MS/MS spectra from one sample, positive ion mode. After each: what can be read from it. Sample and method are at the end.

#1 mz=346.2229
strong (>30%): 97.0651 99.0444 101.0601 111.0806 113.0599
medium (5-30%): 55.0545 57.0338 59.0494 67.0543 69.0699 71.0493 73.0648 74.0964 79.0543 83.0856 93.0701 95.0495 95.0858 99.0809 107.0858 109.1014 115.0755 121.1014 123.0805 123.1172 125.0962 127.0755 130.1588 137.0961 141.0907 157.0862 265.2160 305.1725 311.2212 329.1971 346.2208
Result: Composition C17H32NO6+; not identified further. Confidence 0.95. Elutes at 367 s.
Assigned peaks: 55.0545 C4H7+; 57.0338 C3H5O+; 59.0494 C3H7O+; 67.0543 C5H7+; 69.0699 C5H9+; 71.0493 C4H7O+; 73.0648 C4H9O+; 79.0543 C6H7+; 83.0856 C6H11+; 93.0701 C7H9+; 95.0495 C6H7O+; 95.0858 C7H11+; 97.0651 C6H9O+; 99.0444 C5H7O2+; 99.0809 C6H11O+; 101.0601 C5H9O2+; 107.0858 C8H11+; 109.1014 C8H13+; 111.0806 C7H11O+; 113.0599 C6H9O2+; 115.0755 C6H11O2+; 121.1014 C9H13+; 123.0805 C8H11O+; 123.1172 C9H15+; 125.0962 C8H13O+; 127.0755 C7H11O2+; 137.0961 C9H13O+; 141.0907 C8H13O2+; 157.0862 C8H13O3+; 329.1971 C17H29O6+; 346.2208 precursor

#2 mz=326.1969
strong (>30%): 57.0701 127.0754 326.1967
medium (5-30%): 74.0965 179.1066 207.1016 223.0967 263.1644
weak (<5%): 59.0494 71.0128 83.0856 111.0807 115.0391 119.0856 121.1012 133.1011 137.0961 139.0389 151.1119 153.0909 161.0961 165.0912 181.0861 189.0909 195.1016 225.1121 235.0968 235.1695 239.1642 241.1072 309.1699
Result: C17H28NO5+; most likely C17H24O5 as [M+NH4]+. No structure assigned. Confidence 0.92. Elutes at 387 s.
Assigned peaks: 57.0701 C4H9+; 127.0754 C7H11O2+; 139.0389 C7H7O3+; 179.1066 C11H15O2+; 207.1016 C12H15O3+; 223.0967 C12H15O4+; 263.1644 C16H23O3+; 326.1967 precursor

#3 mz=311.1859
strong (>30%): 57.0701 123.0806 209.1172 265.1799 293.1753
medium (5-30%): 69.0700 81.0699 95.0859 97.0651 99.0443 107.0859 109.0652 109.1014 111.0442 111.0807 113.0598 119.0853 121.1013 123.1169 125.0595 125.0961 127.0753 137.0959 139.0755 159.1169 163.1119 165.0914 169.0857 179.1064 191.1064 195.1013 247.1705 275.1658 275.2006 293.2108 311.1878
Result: Composition C17H27O5+; not identified further. Confidence 0.99. Elutes at 354 s.
Assigned peaks: 57.0701 C4H9+; 69.0700 C5H9+; 81.0699 C6H9+; 95.0859 C7H11+; 97.0651 C6H9O+; 99.0443 C5H7O2+; 107.0859 C8H11+; 109.0652 C7H9O+; 109.1014 C8H13+; 111.0442 C6H7O2+; 111.0807 C7H11O+; 113.0598 C6H9O2+; 119.0853 C9H11+; 121.1013 C9H13+; 123.0806 C8H11O+; 123.1169 C9H15+; 125.0595 C7H9O2+; 125.0961 C8H13O+; 127.0753 C7H11O2+; 137.0959 C9H13O+; 139.0755 C8H11O2+; 159.1169 C12H15+; 163.1119 C11H15O+; 165.0914 C10H13O2+; 169.0857 C9H13O3+; 179.1064 C11H15O2+; 191.1064 C12H15O2+; 195.1013 C11H15O3+; 209.1172 C12H17O3+; 247.1705 C16H23O2+; 265.1799 C16H25O3+; 275.1658 C17H23O3+; 293.1753 C17H25O4+; 311.1878 precursor

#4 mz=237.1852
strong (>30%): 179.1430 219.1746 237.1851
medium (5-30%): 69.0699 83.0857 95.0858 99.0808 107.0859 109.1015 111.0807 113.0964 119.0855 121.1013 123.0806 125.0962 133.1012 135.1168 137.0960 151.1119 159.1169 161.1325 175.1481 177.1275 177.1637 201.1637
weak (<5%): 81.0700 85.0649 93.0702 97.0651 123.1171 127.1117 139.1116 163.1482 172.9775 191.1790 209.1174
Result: Composition C15H25O2+; not identified further. Class: Prenol lipids. Confidence 1.00. Elutes at 393 s.
Assigned peaks: 69.0699 C5H9+; 81.0700 C6H9+; 83.0857 C6H11+; 85.0649 C5H9O+; 93.0702 C7H9+; 95.0858 C7H11+; 97.0651 C6H9O+; 99.0808 C6H11O+; 107.0859 C8H11+; 109.1015 C8H13+; 111.0807 C7H11O+; 113.0964 C7H13O+; 119.0855 C9H11+; 121.1013 C9H13+; 123.0806 C8H11O+; 123.1171 C9H15+; 125.0962 C8H13O+; 127.1117 C8H15O+; 133.1012 C10H13+; 135.1168 C10H15+; 137.0960 C9H13O+; 139.1116 C9H15O+; 151.1119 C10H15O+; 159.1169 C12H15+; 161.1325 C12H17+; 163.1482 C12H19+; 175.1481 C13H19+; 177.1275 C12H17O+; 177.1637 C13H21+; 179.1430 C12H19O+; 191.1790 C14H23+; 201.1637 C15H21+; 219.1746 C15H23O+; 237.1851 precursor

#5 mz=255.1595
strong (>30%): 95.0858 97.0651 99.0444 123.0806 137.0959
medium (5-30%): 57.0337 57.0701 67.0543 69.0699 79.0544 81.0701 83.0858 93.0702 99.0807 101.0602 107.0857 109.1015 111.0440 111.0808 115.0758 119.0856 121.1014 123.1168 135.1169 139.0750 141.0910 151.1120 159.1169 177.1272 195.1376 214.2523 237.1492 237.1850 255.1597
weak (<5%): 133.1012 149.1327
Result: Composition C14H23O4+; not identified further. Confidence 0.99. Elutes at 359 s.
Assigned peaks: 57.0337 C3H5O+; 57.0701 C4H9+; 67.0543 C5H7+; 69.0699 C5H9+; 79.0544 C6H7+; 81.0701 C6H9+; 83.0858 C6H11+; 93.0702 C7H9+; 95.0858 C7H11+; 97.0651 C6H9O+; 99.0444 C5H7O2+; 99.0807 C6H11O+; 101.0602 C5H9O2+; 107.0857 C8H11+; 109.1015 C8H13+; 111.0440 C6H7O2+; 111.0808 C7H11O+; 115.0758 C6H11O2+; 119.0856 C9H11+; 121.1014 C9H13+; 123.0806 C8H11O+; 123.1168 C9H15+; 133.1012 C10H13+; 135.1169 C10H15+; 137.0959 C9H13O+; 139.0750 C8H11O2+; 141.0910 C8H13O2+; 149.1327 C11H17+; 151.1120 C10H15O+; 159.1169 C12H15+; 177.1272 C12H17O+; 195.1376 C12H19O2+; 237.1492 C14H21O3+; 255.1597 precursor

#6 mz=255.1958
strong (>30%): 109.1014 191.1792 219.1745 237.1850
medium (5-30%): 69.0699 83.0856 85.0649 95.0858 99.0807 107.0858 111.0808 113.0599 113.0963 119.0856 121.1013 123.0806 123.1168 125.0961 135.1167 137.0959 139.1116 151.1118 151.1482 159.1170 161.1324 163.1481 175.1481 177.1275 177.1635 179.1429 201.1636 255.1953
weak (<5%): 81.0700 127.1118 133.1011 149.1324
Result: Composition C15H27O3+; not identified further. Confidence 1.00. Elutes at 393 s.
Assigned peaks: 69.0699 C5H9+; 81.0700 C6H9+; 83.0856 C6H11+; 85.0649 C5H9O+; 95.0858 C7H11+; 99.0807 C6H11O+; 107.0858 C8H11+; 109.1014 C8H13+; 111.0808 C7H11O+; 113.0599 C6H9O2+; 113.0963 C7H13O+; 119.0856 C9H11+; 121.1013 C9H13+; 123.0806 C8H11O+; 123.1168 C9H15+; 125.0961 C8H13O+; 127.1118 C8H15O+; 133.1011 C10H13+; 135.1167 C10H15+; 137.0959 C9H13O+; 139.1116 C9H15O+; 149.1324 C11H17+; 151.1118 C10H15O+; 151.1482 C11H19+; 159.1170 C12H15+; 161.1324 C12H17+; 163.1481 C12H19+; 175.1481 C13H19+; 177.1275 C12H17O+; 177.1635 C13H21+; 179.1429 C12H19O+; 191.1792 C14H23+; 201.1636 C15H21+; 219.1745 C15H23O+; 237.1850 C15H25O2+; 255.1953 precursor

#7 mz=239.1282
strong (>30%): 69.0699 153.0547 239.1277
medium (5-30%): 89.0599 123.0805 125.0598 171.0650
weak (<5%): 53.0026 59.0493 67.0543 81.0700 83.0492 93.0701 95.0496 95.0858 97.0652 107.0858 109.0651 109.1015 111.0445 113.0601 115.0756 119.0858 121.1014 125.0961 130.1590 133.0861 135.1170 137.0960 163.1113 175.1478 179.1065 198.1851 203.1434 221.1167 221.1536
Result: C13H19O4+; most likely C13H18O4 as [M+H]+. No structure assigned. Confidence 0.88. Elutes at 361 s.
Assigned peaks: 69.0699 C5H9+; 89.0599 C4H9O2+; 109.0651 C7H9O+; 123.0805 C8H11O+; 125.0598 C7H9O2+; 153.0547 C8H9O3+; 171.0650 C8H11O4+; 239.1277 precursor

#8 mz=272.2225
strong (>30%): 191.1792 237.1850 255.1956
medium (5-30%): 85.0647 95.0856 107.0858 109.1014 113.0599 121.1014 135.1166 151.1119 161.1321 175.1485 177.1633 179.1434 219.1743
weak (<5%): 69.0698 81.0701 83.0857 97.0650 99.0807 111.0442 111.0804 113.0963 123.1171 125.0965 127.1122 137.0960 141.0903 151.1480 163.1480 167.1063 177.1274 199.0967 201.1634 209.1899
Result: C15H30NO3+; most likely C15H26O3 as [M+NH4]+. No structure assigned. Confidence 0.98. Elutes at 394 s.
Assigned peaks: 69.0698 C5H9+; 83.0857 C6H11+; 85.0647 C5H9O+; 95.0856 C7H11+; 107.0858 C8H11+; 109.1014 C8H13+; 111.0804 C7H11O+; 113.0599 C6H9O2+; 113.0963 C7H13O+; 121.1014 C9H13+; 135.1166 C10H15+; 137.0960 C9H13O+; 161.1321 C12H17+; 163.1480 C12H19+; 175.1485 C13H19+; 177.1633 C13H21+; 179.1434 C12H19O+; 191.1792 C14H23+; 201.1634 C15H21+; 219.1743 C15H23O+; 237.1850 C15H25O2+; 255.1956 C15H27O3+

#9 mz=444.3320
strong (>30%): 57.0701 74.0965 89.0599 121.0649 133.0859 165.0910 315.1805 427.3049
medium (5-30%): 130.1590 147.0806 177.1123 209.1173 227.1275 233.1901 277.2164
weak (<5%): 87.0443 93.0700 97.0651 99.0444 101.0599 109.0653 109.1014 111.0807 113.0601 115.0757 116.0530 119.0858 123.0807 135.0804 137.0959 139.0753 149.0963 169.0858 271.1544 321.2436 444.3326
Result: Composition C24H46NO6+; not identified further. Class: Benzene and substituted derivatives. Confidence 1.00. Elutes at 375 s.
Assigned peaks: 57.0701 C4H9+; 93.0700 C7H9+; 97.0651 C6H9O+; 121.0649 C8H9O+; 123.0807 C8H11O+; 147.0806 C10H11O+; 165.0910 C10H13O2+; 209.1173 C12H17O3+; 227.1275 C12H19O4+; 233.1901 C16H25O+; 315.1805 C16H27O6+; 427.3049 C24H43O6+; 444.3326 precursor

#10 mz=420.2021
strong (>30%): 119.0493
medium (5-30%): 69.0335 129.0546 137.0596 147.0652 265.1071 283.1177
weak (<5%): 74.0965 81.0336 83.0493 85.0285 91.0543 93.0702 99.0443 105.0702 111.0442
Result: C22H30NO7+; most likely C22H26O7 as [M+NH4]+. No structure assigned. Confidence 0.98. Elutes at 370 s.
Assigned peaks: 69.0335 C4H5O+; 119.0493 C8H7O+; 129.0546 C6H9O3+; 137.0596 C8H9O2+; 147.0652 C6H11O4+; 265.1071 C14H17O5+; 283.1177 C14H19O6+

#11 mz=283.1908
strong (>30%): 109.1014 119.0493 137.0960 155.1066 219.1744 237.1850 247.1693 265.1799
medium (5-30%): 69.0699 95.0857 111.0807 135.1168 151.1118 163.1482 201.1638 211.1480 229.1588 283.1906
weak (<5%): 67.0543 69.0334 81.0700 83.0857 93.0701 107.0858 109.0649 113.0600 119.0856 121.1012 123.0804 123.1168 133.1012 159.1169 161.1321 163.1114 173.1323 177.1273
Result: Composition C16H27O4+; not identified further. Confidence 0.99. Elutes at 367 s.
Assigned peaks: 69.0699 C5H9+; 81.0700 C6H9+; 95.0857 C7H11+; 109.1014 C8H13+; 111.0807 C7H11O+; 113.0600 C6H9O2+; 119.0493 C8H7O+; 121.1012 C9H13+; 135.1168 C10H15+; 137.0960 C9H13O+; 151.1118 C10H15O+; 155.1066 C9H15O2+; 161.1321 C12H17+; 163.1482 C12H19+; 201.1638 C15H21+; 211.1480 C16H19+; 219.1744 C15H23O+; 229.1588 C16H21O+; 237.1850 C15H25O2+; 247.1693 C16H23O2+; 265.1799 C16H25O3+; 283.1906 precursor

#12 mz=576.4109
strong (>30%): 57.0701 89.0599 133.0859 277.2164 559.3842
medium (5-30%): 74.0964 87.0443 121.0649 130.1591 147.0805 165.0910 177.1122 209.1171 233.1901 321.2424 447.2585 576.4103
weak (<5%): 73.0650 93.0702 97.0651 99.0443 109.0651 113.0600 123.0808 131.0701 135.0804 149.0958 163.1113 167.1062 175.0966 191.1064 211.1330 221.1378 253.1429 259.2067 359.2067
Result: Composition C30H58NO9+; not identified further. Confidence 1.00. Elutes at 368 s.
Assigned peaks: 57.0701 C4H9+; 87.0443 C4H7O2+; 89.0599 C4H9O2+; 121.0649 C8H9O+; 131.0701 C6H11O3+; 133.0859 C6H13O3+; 147.0805 C10H11O+; 165.0910 C10H13O2+; 177.1122 C8H17O4+; 209.1171 C12H17O3+; 233.1901 C16H25O+; 277.2164 C18H29O2+; 447.2585 C22H39O9+; 559.3842 C30H55O9+; 576.4103 precursor

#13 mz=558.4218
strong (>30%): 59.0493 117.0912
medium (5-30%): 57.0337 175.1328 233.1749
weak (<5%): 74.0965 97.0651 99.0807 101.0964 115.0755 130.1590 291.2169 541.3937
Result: Best structure, with high confidence: PPG (9), CC(O)COC(C)COC(C)COC(C)COC(C)COC(C)COC(C)COC(C)COC(C)CO (C27H56O10, [M+NH4]+). Class: Organooxygen compounds. Confidence 0.97. Elutes at 366 s.
Assigned peaks: 57.0337 C3H5O+; 59.0493 C3H7O+; 117.0912 C6H13O2+; 175.1328 C9H19O3+; 233.1749 C12H25O4+
Candidates for C27H56O10 [M+NH4]+, with the chance of each: PPG (9), CC(O)COC(C)COC(C)COC(C)COC(C)COC(C)COC(C)COC(C)COC(C)CO 0.97; other 0.03

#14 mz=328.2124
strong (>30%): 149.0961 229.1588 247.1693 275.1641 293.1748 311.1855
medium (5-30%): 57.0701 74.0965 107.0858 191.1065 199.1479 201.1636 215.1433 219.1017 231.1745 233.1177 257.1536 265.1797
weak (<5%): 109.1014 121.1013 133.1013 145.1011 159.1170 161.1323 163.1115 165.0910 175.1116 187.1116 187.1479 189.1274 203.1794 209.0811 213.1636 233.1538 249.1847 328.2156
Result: Composition C17H30NO5+; not identified further. Confidence 1.00. Elutes at 380 s.
Assigned peaks: 57.0701 C4H9+; 107.0858 C8H11+; 149.0961 C10H13O+; 161.1323 C12H17+; 165.0910 C10H13O2+; 187.1479 C14H19+; 199.1479 C15H19+; 201.1636 C15H21+; 215.1433 C15H19O+; 229.1588 C16H21O+; 231.1745 C16H23O+; 233.1177 C14H17O3+; 233.1538 C15H21O2+; 247.1693 C16H23O2+; 249.1847 C16H25O2+; 257.1536 C17H21O2+; 265.1797 C16H25O3+; 275.1641 C17H23O3+; 293.1748 C17H25O4+; 311.1855 C17H27O5+; 328.2156 precursor

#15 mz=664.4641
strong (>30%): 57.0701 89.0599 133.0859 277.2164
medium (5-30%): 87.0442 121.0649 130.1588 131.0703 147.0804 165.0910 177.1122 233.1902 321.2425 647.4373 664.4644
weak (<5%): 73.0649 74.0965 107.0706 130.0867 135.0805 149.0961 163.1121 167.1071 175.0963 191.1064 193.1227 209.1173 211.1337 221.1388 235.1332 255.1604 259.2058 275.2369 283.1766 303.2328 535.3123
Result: Composition C34H66NO11+; not identified further. Class: Benzene and substituted derivatives. Confidence 1.00. Elutes at 379 s.
Assigned peaks: 57.0701 C4H9+; 87.0442 C4H7O2+; 89.0599 C4H9O2+; 121.0649 C8H9O+; 131.0703 C6H11O3+; 133.0859 C6H13O3+; 147.0804 C10H11O+; 149.0961 C10H13O+; 165.0910 C10H13O2+; 175.0963 C8H15O4+; 177.1122 C8H17O4+; 209.1173 C12H17O3+; 221.1388 C10H21O5+; 233.1902 C16H25O+; 277.2164 C18H29O2+; 321.2425 C20H33O3+; 535.3123 C26H47O11+; 647.4373 C34H63O11+; 664.4644 precursor

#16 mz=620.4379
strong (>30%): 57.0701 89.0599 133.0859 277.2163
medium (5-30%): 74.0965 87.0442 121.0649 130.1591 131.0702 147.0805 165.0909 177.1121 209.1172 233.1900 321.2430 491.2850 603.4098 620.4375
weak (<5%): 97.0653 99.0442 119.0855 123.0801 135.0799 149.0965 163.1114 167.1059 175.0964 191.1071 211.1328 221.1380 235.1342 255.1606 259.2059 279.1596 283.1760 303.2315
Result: Composition C32H62NO10+; not identified further. Confidence 1.00. Elutes at 379 s.
Assigned peaks: 57.0701 C4H9+; 87.0442 C4H7O2+; 89.0599 C4H9O2+; 121.0649 C8H9O+; 131.0702 C6H11O3+; 133.0859 C6H13O3+; 147.0805 C10H11O+; 149.0965 C10H13O+; 165.0909 C10H13O2+; 177.1121 C8H17O4+; 209.1172 C12H17O3+; 221.1380 C10H21O5+; 233.1900 C16H25O+; 277.2163 C18H29O2+; 321.2430 C20H33O3+; 491.2850 C24H43O10+; 603.4098 C32H59O10+; 620.4375 precursor

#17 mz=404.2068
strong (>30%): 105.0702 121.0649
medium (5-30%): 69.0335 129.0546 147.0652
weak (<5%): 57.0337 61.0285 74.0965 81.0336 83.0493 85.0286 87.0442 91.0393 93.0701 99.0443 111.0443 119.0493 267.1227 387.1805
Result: C22H30NO6+; most likely C22H26O6 as [M+NH4]+. No structure assigned. Confidence 0.98. Elutes at 380 s.
Assigned peaks: 69.0335 C4H5O+; 93.0701 C7H9+; 105.0702 C8H9+; 111.0443 C6H7O2+; 121.0649 C8H9O+; 129.0546 C6H9O3+; 147.0652 C6H11O4+; 267.1227 C14H19O5+
Candidates for C22H26O6 [M+NH4]+, with the chance of each: Cc1ccc(C2OC3COC(c4ccc(C)cc4)OC3C(C(O)CO)O2)cc1 0.47; Cc1ccc(C2OCC(C(O)C(O)C3COC(c4ccc(C)cc4)O3)O2)cc1 0.09; Cc1ccccc1C1OC2COC(c3ccccc3C)OC2C(C(O)CO)O1 0.04; Cc1ccc(C2OCC(C3OC(c4ccc(C)cc4)OC3C(O)CO)O2)cc1 0.03; other 0.37

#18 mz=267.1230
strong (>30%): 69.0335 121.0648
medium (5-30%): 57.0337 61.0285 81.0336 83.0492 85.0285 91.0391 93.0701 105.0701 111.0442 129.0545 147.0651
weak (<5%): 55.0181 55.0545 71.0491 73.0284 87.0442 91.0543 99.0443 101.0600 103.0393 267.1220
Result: Composition C14H19O5+; not identified further. Confidence 1.00. Elutes at 375 s.
Assigned peaks: 57.0337 C3H5O+; 61.0285 C2H5O2+; 69.0335 C4H5O+; 81.0336 C5H5O+; 83.0492 C5H7O+; 85.0285 C4H5O2+; 91.0391 C3H7O3+; 93.0701 C7H9+; 99.0443 C5H7O2+; 105.0701 C8H9+; 111.0442 C6H7O2+; 121.0648 C8H9O+; 129.0545 C6H9O3+; 147.0651 C6H11O4+; 267.1220 precursor
Candidates for C14H20O6 [M+H-H2O]+, with the chance of each: Cc1ccc(C2OC(CO)C(O)C(C(O)CO)O2)cc1 0.06; Cc1ccc(C2OCC(O)C(C(O)C(O)CO)O2)cc1 0.06; other 0.88

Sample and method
Species named by the depositors: Cyanobacteria
Mass spectrometer: Q Exactive
Study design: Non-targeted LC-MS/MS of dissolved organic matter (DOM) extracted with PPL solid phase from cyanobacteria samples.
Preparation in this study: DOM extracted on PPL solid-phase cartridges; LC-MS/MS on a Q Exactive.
Extract: PPL solid phase extraction
Material: dissolved organic matter PPL extract
Project: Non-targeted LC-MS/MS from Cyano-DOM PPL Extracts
